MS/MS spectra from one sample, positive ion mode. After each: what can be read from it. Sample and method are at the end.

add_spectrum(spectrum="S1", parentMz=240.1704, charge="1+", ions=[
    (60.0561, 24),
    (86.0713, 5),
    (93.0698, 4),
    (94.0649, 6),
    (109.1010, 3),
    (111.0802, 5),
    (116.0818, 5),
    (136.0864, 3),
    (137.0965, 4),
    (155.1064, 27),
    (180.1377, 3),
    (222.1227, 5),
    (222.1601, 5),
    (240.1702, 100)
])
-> Composition C12H22N3O2+; not identified further. RT 33 s.
Peaks:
  86.0713 = C3H8N3+
  93.0698 = C7H9+
  94.0649 = C6H8N+
  109.1010 = C8H13+
  111.0802 = C7H11O+
  116.0818 = C4H10N3O+
  136.0864 = C7H10N3+
  137.0965 = C9H13O+
  155.1064 = C9H15O2+
  180.1377 = C11H18NO+
  222.1601 = C12H20N3O+
  240.1702 = C12H22N3O2+ (precursor)

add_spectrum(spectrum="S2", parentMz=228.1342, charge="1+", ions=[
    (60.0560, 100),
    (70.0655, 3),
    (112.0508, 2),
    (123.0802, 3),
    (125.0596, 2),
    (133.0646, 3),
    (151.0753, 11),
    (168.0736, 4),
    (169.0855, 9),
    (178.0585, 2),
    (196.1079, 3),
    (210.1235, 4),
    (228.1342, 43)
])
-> Best ion formula, uncertain: C10H18N3O3+. RT 29 s.
Peaks:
  151.0753 = C9H11O2+
  169.0855 = C9H13O3+
  228.1342 = C10H18N3O3+ (precursor)

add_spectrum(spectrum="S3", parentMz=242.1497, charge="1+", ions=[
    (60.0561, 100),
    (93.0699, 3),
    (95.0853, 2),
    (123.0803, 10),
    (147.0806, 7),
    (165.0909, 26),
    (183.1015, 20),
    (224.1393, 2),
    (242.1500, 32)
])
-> Likely formula C11H19N3O3 ([M+H]+, ion C11H20N3O3+). RT 40 s.
Peaks:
  123.0803 = C8H11O+
  147.0806 = C10H11O+
  165.0909 = C10H13O2+
  183.1015 = C10H15O3+
  242.1500 = C11H20N3O3+ (precursor)

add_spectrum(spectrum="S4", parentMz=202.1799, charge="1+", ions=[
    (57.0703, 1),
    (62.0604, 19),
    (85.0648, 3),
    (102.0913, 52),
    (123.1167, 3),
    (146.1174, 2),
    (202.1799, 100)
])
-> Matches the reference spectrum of 4-Hydroxy-1-(2-hydroxyethyl)-2,2,6,6-tetramethylpiperidine. Formula C11H23NO2, ion [M+H]+, structure CC1(C)CC(O)CC(C)(C)N1CCO. RT 16 s.
Peaks:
  62.0604 = C2H8NO+
  85.0648 = C5H9O+
  102.0913 = C5H12NO+
  123.1167 = C9H15+
  146.1174 = C7H16NO2+
  202.1799 = C11H24NO2+ (precursor)

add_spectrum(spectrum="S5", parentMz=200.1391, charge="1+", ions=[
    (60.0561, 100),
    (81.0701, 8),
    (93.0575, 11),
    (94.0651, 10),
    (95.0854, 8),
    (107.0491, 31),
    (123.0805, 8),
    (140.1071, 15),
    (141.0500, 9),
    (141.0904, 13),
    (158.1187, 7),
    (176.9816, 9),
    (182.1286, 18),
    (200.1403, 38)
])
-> Likely formula C9H17N3O2 ([M+H]+, ion C9H18N3O2+). RT 56 s.
Peaks:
  81.0701 = C6H9+
  93.0575 = C6H7N+•
  94.0651 = C6H8N+
  95.0854 = C7H11+
  107.0491 = C7H7O+
  123.0805 = C8H11O+
  140.1071 = C8H14NO+
  141.0904 = C8H13O2+
  182.1286 = C9H16N3O+
  200.1403 = C9H18N3O2+ (precursor)

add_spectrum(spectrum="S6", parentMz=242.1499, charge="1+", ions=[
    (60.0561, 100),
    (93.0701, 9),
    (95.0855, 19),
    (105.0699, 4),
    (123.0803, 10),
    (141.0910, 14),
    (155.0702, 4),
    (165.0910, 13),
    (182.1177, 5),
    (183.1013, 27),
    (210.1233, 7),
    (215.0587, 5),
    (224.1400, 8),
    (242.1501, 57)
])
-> Likely formula C11H19N3O3 ([M+H]+, ion C11H20N3O3+). RT 64 s.
Peaks:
  93.0701 = C7H9+
  95.0855 = C7H11+
  105.0699 = C8H9+
  123.0803 = C8H11O+
  141.0910 = C8H13O2+
  155.0702 = C8H11O3+
  165.0910 = C10H13O2+
  182.1177 = C10H16NO2+
  183.1013 = C10H15O3+
  210.1233 = C10H16N3O2+
  224.1400 = C11H18N3O2+
  242.1501 = C11H20N3O3+ (precursor)

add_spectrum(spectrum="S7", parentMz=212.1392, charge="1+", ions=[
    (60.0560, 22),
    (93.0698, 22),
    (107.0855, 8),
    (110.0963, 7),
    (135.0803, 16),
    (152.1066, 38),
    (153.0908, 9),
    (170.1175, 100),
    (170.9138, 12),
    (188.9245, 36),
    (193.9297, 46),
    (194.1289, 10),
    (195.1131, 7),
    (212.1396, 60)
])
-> Composition C10H18N3O2+; not identified further. RT 28 s.
Candidates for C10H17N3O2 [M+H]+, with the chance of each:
  NC1=NCC2CCCCC2(CC(=O)O)N1 (0.05)
  N=C(N)N1C2CCC1CC(CC(=O)O)C2 (in silico) (0.05)
  NC(N)=NCC1(CC(=O)O)CC=CCC1 (in silico) (0.04)
  other (0.86)
Peaks:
  93.0698 = C7H9+
  107.0855 = C8H11+
  110.0963 = C7H12N+
  135.0803 = C9H11O+
  152.1066 = C9H14NO+
  153.0908 = C9H13O2+
  170.1175 = C9H16NO2+
  194.1289 = C10H16N3O+
  195.1131 = C10H15N2O2+
  212.1396 = C10H18N3O2+ (precursor)

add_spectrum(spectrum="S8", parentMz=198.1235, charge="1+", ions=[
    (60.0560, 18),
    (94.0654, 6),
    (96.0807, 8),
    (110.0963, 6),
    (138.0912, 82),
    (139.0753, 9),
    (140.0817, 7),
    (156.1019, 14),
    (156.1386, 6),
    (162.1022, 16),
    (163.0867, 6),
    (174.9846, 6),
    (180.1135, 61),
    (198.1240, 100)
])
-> Composition C9H16N3O2+; not identified further. RT 33 s.
Peaks:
  94.0654 = C6H8N+
  96.0807 = C6H10N+
  110.0963 = C7H12N+
  138.0912 = C8H12NO+
  139.0753 = C8H11O2+
  140.0817 = C6H10N3O+
  156.1019 = C8H14NO2+
  162.1022 = C9H12N3+
  163.0867 = C9H11N2O+
  180.1135 = C9H14N3O+
  198.1240 = C9H16N3O2+ (precursor)

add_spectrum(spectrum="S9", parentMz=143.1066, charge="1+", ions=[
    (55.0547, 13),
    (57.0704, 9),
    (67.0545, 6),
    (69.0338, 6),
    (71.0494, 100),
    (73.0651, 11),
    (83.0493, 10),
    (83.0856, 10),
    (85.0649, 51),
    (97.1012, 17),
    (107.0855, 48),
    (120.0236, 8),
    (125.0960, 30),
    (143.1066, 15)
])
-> Composition C8H15O2+; not identified further. RT 62 s.
Peaks:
  55.0547 = C4H7+
  57.0704 = C4H9+
  67.0545 = C5H7+
  69.0338 = C4H5O+
  71.0494 = C4H7O+
  73.0651 = C4H9O+
  83.0493 = C5H7O+
  83.0856 = C6H11+
  85.0649 = C5H9O+
  97.1012 = C7H13+
  107.0855 = C8H11+
  125.0960 = C8H13O+
  143.1066 = C8H15O2+ (precursor)

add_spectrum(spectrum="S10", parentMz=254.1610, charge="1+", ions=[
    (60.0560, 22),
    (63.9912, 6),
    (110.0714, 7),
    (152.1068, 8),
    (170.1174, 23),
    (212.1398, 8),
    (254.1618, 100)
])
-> Composition C11H20N5O2+; not identified further. This ion alone may not settle the call. RT 46 s.
Peaks:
  110.0714 = C5H8N3+
  152.1068 = C9H14NO+
  170.1174 = C9H16NO2+
  212.1398 = C10H18N3O2+
  254.1618 = C11H20N5O2+ (precursor)

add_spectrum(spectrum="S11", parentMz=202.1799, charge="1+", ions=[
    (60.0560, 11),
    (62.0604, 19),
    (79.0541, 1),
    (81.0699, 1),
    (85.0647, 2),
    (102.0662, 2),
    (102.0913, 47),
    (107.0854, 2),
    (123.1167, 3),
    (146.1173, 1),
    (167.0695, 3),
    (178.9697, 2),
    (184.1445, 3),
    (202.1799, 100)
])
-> C11H23NO2, [M+H]+: 4-Hydroxy-1-(2-hydroxyethyl)-2,2,6,6-tetramethylpiperidine or an isomer (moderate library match). CC1(C)CC(O)CC(C)(C)N1CCO. RT 39 s.
Peaks:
  62.0604 = C2H8NO+
  81.0699 = C6H9+
  85.0647 = C5H9O+
  102.0913 = C5H12NO+
  123.1167 = C9H15+
  146.1173 = C7H16NO2+
  202.1799 = C11H24NO2+ (precursor)

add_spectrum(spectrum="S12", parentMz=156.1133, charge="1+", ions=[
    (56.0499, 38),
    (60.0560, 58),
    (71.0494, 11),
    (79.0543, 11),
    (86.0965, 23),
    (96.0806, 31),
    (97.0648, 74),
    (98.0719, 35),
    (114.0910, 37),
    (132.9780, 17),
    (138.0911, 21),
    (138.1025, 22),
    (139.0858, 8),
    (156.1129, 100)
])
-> Composition C7H14N3O+; not identified further. RT 34 s.
Peaks:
  56.0499 = C3H6N+
  71.0494 = C4H7O+
  79.0543 = C6H7+
  86.0965 = C5H12N+
  96.0806 = C6H10N+
  97.0648 = C6H9O+
  98.0719 = C4H8N3+
  114.0910 = C6H12NO+
  138.1025 = C7H12N3+
  139.0858 = C7H11N2O+
  156.1129 = C7H14N3O+ (precursor)

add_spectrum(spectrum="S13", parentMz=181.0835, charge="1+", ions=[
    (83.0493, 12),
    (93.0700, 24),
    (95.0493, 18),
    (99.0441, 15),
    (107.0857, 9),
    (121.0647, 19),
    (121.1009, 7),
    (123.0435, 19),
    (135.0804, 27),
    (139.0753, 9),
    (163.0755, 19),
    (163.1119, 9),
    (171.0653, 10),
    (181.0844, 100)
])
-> Composition C10H13O3+; not identified further. RT 63 s.
Peaks:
  83.0493 = C5H7O+
  93.0700 = C7H9+
  95.0493 = C6H7O+
  99.0441 = C5H7O2+
  107.0857 = C8H11+
  121.0647 = C8H9O+
  123.0435 = C7H7O2+
  135.0804 = C9H11O+
  139.0753 = C8H11O2+
  163.0755 = C10H11O2+
  181.0844 = C10H13O3+ (precursor)

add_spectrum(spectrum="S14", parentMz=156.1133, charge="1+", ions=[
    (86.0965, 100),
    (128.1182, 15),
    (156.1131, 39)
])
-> Likely formula C7H13N3O ([M+H]+, ion C7H14N3O+). RT 60 s.
Candidates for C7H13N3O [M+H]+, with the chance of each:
  2-amino-4-butyl-1,4-dihydroimidazol-5-one, CCCCC1N=C(N)NC1=O (0.15)
  2-amino-4,4-diethyl-1H-imidazol-5-one, CCC1(CC)N=C(N)NC1=O (0.10)
  2-amino-4-(2-methylpropyl)-1,4-dihydroimidazol-5-one, CC(C)CC1N=C(N)NC1=O (0.05)
  other (0.70)
Peaks:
  86.0965 = C5H12N+
  128.1182 = C6H14N3+
  156.1131 = C7H14N3O+ (precursor)

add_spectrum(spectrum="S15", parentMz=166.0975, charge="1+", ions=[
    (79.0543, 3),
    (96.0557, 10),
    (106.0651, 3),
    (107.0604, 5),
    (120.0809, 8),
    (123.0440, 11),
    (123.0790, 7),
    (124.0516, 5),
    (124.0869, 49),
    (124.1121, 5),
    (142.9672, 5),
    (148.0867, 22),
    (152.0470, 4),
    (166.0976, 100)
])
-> Likely formula C8H11N3O ([M+H]+, ion C8H12N3O+). RT 42 s.
Candidates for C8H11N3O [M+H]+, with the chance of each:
  N-(2,4-diaminophenyl)acetamide, CC(=O)Nc1ccc(N)cc1N (0.09)
  CC(=O)Nc1cc(C)cc(N)n1 (in silico) (0.06)
  CC(=O)Nc1c(N)cccc1N (in silico) (0.04)
  CC(=O)Nc1nc(N)ccc1C (in silico) (0.03)
  other (0.78)
Peaks:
  79.0543 = C6H7+
  96.0557 = C4H6N3+
  106.0651 = C7H8N+
  107.0604 = C6H7N2+
  123.0790 = C6H9N3+•
  124.0869 = C6H10N3+
  148.0867 = C8H10N3+
  166.0976 = C8H12N3O+ (precursor)

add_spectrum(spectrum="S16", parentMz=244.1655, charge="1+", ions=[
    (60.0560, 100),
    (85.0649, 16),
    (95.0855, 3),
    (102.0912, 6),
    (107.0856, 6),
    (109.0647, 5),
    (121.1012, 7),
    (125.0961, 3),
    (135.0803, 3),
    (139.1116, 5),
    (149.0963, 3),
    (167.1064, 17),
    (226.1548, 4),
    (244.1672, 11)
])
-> Best ion formula, uncertain: C11H22N3O3+. RT 36 s.
Peaks:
  85.0649 = C5H9O+
  102.0912 = C5H12NO+
  107.0856 = C8H11+
  109.0647 = C7H9O+
  121.1012 = C9H13+
  139.1116 = C9H15O+
  167.1064 = C10H15O2+
  244.1672 = C11H22N3O3+ (precursor)

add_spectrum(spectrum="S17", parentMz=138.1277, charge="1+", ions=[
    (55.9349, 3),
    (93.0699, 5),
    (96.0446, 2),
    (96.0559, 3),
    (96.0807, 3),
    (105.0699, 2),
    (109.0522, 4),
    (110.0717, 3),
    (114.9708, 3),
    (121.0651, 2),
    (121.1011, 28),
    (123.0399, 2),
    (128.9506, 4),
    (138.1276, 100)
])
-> Composition C9H16N+; not identified further. RT 35 s.
Peaks:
  93.0699 = C7H9+
  96.0807 = C6H10N+
  121.1011 = C9H13+
  138.1276 = C9H16N+ (precursor)

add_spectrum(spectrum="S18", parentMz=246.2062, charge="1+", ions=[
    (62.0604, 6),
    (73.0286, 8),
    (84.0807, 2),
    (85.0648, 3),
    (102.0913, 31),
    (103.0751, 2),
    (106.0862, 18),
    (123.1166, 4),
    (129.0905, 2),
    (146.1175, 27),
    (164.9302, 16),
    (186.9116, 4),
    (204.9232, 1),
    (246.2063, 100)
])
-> Likely formula C13H27NO3 ([M+H]+, ion C13H28NO3+). RT 21 s.
Candidates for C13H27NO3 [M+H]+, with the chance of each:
  CC1(C)CC(O)CC(C)(C)N1CCOCCO (in silico) (0.18)
  CC1(C)CC(OCCO)CC(C)(C)N1CCO (0.05)
  CC(C)(O)CON1C(C)(C)CC(O)CC1(C)C (0.03)
  other (0.74)
Peaks:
  62.0604 = C2H8NO+
  73.0286 = C3H5O2+
  84.0807 = C5H10N+
  85.0648 = C5H9O+
  102.0913 = C5H12NO+
  103.0751 = C5H11O2+
  106.0862 = C4H12NO2+
  123.1166 = C9H15+
  129.0905 = C7H13O2+
  146.1175 = C7H16NO2+
  246.2063 = C13H28NO3+ (precursor)

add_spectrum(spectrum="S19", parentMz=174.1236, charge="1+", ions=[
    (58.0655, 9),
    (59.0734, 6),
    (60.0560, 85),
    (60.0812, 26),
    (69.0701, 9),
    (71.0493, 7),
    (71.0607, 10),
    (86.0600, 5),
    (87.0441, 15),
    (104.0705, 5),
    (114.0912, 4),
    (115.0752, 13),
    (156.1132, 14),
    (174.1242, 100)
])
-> Likely formula C7H15N3O2 ([M+H]+, ion C7H16N3O2+). RT 24 s.
Peaks:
  58.0655 = C3H8N+
  60.0812 = C3H10N+
  69.0701 = C5H9+
  71.0493 = C4H7O+
  71.0607 = C3H7N2+
  86.0600 = C4H8NO+
  87.0441 = C4H7O2+
  104.0705 = C4H10NO2+
  114.0912 = C6H12NO+
  115.0752 = C6H11O2+
  156.1132 = C7H14N3O+
  174.1242 = C7H16N3O2+ (precursor)

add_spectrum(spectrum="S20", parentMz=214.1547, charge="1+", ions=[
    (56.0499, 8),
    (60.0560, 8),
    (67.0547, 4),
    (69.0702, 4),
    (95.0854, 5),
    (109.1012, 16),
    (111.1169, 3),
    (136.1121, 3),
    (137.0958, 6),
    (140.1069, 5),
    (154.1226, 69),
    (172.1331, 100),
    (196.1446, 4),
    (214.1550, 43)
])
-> Composition C10H20N3O2+; not identified further. RT 51 s.
Peaks:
  56.0499 = C3H6N+
  67.0547 = C5H7+
  69.0702 = C5H9+
  95.0854 = C7H11+
  109.1012 = C8H13+
  137.0958 = C9H13O+
  140.1069 = C8H14NO+
  154.1226 = C9H16NO+
  172.1331 = C9H18NO2+
  196.1446 = C10H18N3O+
  214.1550 = C10H20N3O2+ (precursor)

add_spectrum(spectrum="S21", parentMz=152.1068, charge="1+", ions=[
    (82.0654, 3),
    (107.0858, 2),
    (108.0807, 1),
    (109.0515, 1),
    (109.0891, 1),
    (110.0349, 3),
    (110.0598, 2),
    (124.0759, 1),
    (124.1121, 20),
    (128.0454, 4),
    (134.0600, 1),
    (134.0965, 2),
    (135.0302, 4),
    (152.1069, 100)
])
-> Composition C9H14NO+; not identified further. RT 26 s.
Peaks:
  82.0654 = C5H8N+
  107.0858 = C8H11+
  108.0807 = C7H10N+
  110.0598 = C6H8NO+
  124.0759 = C7H10NO+
  124.1121 = C8H14N+
  134.0965 = C9H12N+
  152.1069 = C9H14NO+ (precursor)

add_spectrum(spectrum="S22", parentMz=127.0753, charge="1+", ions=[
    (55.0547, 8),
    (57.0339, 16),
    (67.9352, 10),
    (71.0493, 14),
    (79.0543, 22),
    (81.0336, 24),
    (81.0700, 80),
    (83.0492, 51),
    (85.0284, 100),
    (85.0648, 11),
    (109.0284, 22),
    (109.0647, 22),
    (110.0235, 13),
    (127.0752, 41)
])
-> Composition C7H11O2+; not identified further. RT 34 s.
Peaks:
  55.0547 = C4H7+
  57.0339 = C3H5O+
  71.0493 = C4H7O+
  79.0543 = C6H7+
  81.0336 = C5H5O+
  81.0700 = C6H9+
  83.0492 = C5H7O+
  85.0284 = C4H5O2+
  85.0648 = C5H9O+
  109.0647 = C7H9O+
  127.0752 = C7H11O2+ (precursor)

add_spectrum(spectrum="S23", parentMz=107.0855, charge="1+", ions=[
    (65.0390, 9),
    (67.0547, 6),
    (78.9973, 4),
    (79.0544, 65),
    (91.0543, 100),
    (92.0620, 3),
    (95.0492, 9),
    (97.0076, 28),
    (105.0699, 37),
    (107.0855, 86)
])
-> Composition C8H11+; not identified further. RT 64 s.
Peaks:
  65.0390 = C5H5+
  67.0547 = C5H7+
  79.0544 = C6H7+
  91.0543 = C7H7+
  107.0855 = C8H11+ (precursor)

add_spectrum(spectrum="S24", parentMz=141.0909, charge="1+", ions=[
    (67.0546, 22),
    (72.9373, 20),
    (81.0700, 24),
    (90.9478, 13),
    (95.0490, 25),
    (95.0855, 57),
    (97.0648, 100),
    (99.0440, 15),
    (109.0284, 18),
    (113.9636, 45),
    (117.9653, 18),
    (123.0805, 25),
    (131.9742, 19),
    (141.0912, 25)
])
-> Composition C8H13O2+; not identified further. RT 40 s.
Peaks:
  67.0546 = C5H7+
  81.0700 = C6H9+
  95.0490 = C6H7O+
  95.0855 = C7H11+
  97.0648 = C6H9O+
  99.0440 = C5H7O2+
  123.0805 = C8H11O+
  141.0912 = C8H13O2+ (precursor)

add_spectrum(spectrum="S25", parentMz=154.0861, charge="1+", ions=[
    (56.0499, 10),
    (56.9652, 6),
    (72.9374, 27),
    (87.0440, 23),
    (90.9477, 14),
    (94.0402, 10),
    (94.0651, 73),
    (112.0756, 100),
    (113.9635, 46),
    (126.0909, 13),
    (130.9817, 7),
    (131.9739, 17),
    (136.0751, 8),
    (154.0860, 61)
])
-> Composition C8H12NO2+; not identified further. RT 54 s.
Peaks:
  56.0499 = C3H6N+
  87.0440 = C4H7O2+
  94.0651 = C6H8N+
  112.0756 = C6H10NO+
  126.0909 = C7H12NO+
  136.0751 = C8H10NO+
  154.0860 = C8H12NO2+ (precursor)

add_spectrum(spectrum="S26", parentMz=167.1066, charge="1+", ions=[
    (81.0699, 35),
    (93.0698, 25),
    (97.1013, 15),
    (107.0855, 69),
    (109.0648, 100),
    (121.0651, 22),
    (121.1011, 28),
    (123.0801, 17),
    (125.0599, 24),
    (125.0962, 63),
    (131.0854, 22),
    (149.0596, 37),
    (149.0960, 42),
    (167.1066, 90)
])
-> Composition C10H15O2+; not identified further. RT 63 s.
Peaks:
  81.0699 = C6H9+
  93.0698 = C7H9+
  97.1013 = C7H13+
  107.0855 = C8H11+
  109.0648 = C7H9O+
  121.0651 = C8H9O+
  121.1011 = C9H13+
  123.0801 = C8H11O+
  125.0599 = C7H9O2+
  125.0962 = C8H13O+
  131.0854 = C10H11+
  149.0960 = C10H13O+
  167.1066 = C10H15O2+ (precursor)

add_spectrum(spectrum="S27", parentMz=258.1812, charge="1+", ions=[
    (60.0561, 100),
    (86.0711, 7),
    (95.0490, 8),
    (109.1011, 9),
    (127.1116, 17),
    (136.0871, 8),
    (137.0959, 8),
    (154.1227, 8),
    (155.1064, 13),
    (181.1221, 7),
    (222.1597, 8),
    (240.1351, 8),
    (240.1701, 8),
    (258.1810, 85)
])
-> Best ion formula, uncertain: C12H24N3O3+. RT 39 s.
Peaks:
  86.0711 = C3H8N3+
  95.0490 = C6H7O+
  109.1011 = C8H13+
  127.1116 = C8H15O+
  136.0871 = C7H10N3+
  137.0959 = C9H13O+
  154.1227 = C9H16NO+
  155.1064 = C9H15O2+
  181.1221 = C11H17O2+
  222.1597 = C12H20N3O+
  240.1701 = C12H22N3O2+
  258.1810 = C12H24N3O3+ (precursor)

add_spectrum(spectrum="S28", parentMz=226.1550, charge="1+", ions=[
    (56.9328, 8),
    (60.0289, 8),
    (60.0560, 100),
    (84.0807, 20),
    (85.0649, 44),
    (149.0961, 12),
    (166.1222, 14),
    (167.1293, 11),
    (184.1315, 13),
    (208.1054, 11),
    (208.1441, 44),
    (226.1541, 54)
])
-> Likely formula C11H19N3O2 ([M+H]+, ion C11H20N3O2+). RT 45 s.
Candidates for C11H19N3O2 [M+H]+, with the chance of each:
  C=CCCC(=O)NC(=N)NC(=O)CC(C)C (0.50)
  other (0.50)
Peaks:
  84.0807 = C5H10N+
  85.0649 = C5H9O+
  149.0961 = C10H13O+
  166.1222 = C10H16NO+
  208.1441 = C11H18N3O+
  226.1541 = C11H20N3O2+ (precursor)

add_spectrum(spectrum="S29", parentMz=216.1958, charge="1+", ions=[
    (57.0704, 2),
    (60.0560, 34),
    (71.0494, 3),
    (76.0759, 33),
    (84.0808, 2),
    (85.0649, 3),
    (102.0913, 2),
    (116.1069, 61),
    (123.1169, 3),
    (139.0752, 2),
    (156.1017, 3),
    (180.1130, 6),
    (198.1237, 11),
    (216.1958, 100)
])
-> Likely formula C12H25NO2 ([M+H]+, ion C12H26NO2+). RT 29 s.
Candidates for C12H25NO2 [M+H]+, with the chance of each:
  1-(2-methoxyethyl)-2,2,6,6-tetramethylpiperidin-4-ol, COCCN1C(C)(C)CC(O)CC1(C)C (0.16)
  1-(2-hydroxypropyl)-2,2,6,6-tetramethylpiperidin-4-ol, CC(O)CN1C(C)(C)CC(O)CC1(C)C (0.08)
  1-(3-hydroxypropyl)-2,2,6,6-tetramethylpiperidin-4-ol, CC1(C)CC(O)CC(C)(C)N1CCCO (in silico) (0.03)
  other (0.73)
Peaks:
  71.0494 = C4H7O+
  76.0759 = C3H10NO+
  85.0649 = C5H9O+
  116.1069 = C6H14NO+
  123.1169 = C9H15+
  216.1958 = C12H26NO2+ (precursor)

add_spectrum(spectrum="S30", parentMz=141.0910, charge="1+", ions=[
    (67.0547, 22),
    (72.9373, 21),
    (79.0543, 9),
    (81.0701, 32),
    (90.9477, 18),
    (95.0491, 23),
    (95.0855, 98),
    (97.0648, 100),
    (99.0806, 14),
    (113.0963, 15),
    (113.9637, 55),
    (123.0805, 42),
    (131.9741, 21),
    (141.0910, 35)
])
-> Composition C8H13O2+; not identified further. RT 62 s.
Candidates, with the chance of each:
  3-(oxan-2-yl)propanoic acid, O=C(O)CCC1CCCCO1 as [M+H-H2O]+ (0.21)
  Dimedone, CC1(C)CC(=O)CC(=O)C1 as [M+H]+ (0.10)
  5-(1-hydroxy-2-methylpropyl)oxolan-2-one, CC(C)C(O)C1CCC(=O)O1 as [M+H-H2O]+ (0.06)
  other (0.63)
Peaks:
  67.0547 = C5H7+
  79.0543 = C6H7+
  81.0701 = C6H9+
  95.0491 = C6H7O+
  95.0855 = C7H11+
  97.0648 = C6H9O+
  99.0806 = C6H11O+
  113.0963 = C7H13O+
  123.0805 = C8H11O+
  141.0910 = C8H13O2+ (precursor)

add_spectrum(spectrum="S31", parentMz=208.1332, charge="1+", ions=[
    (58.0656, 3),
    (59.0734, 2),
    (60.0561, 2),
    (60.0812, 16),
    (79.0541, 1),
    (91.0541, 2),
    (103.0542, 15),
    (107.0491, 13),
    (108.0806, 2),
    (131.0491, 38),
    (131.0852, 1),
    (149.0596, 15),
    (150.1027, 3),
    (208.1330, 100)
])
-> Composition C12H18NO2+; not identified further. RT 35 s.
Peaks:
  58.0656 = C3H8N+
  60.0812 = C3H10N+
  91.0541 = C7H7+
  103.0542 = C8H7+
  107.0491 = C7H7O+
  108.0806 = C7H10N+
  131.0491 = C9H7O+
  149.0596 = C9H9O2+
  208.1330 = C12H18NO2+ (precursor)

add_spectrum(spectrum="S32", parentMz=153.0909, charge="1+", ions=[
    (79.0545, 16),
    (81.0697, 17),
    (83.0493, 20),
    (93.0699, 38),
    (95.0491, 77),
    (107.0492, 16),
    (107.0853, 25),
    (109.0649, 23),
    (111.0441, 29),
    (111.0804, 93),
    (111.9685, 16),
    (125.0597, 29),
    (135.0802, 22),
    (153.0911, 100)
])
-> Composition C9H13O2+; not identified further. RT 38 s.
Peaks:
  79.0545 = C6H7+
  81.0697 = C6H9+
  83.0493 = C5H7O+
  93.0699 = C7H9+
  95.0491 = C6H7O+
  107.0492 = C7H7O+
  107.0853 = C8H11+
  109.0649 = C7H9O+
  111.0441 = C6H7O2+
  111.0804 = C7H11O+
  125.0597 = C7H9O2+
  135.0802 = C9H11O+
  153.0911 = C9H13O2+ (precursor)

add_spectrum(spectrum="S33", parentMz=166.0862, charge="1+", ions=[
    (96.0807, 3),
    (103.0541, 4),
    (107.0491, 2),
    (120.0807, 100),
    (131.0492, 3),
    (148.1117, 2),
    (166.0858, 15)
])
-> [M+H]+ of C9H11NO2: Phenylalanine, NC(Cc1ccccc1)C(=O)O. Likely class: Carboxylic acids and derivatives. RT 30 s.
Candidates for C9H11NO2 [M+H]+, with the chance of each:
  Phenylalanine, NC(Cc1ccccc1)C(=O)O (0.93)
  other (0.07)
Peaks:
  120.0807 = C8H10N+ phenylalanine immonium
  166.0858 = C9H12NO2+ (precursor)

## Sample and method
Source given for the study: environmental samples
Acquired on: Q Exactive
Study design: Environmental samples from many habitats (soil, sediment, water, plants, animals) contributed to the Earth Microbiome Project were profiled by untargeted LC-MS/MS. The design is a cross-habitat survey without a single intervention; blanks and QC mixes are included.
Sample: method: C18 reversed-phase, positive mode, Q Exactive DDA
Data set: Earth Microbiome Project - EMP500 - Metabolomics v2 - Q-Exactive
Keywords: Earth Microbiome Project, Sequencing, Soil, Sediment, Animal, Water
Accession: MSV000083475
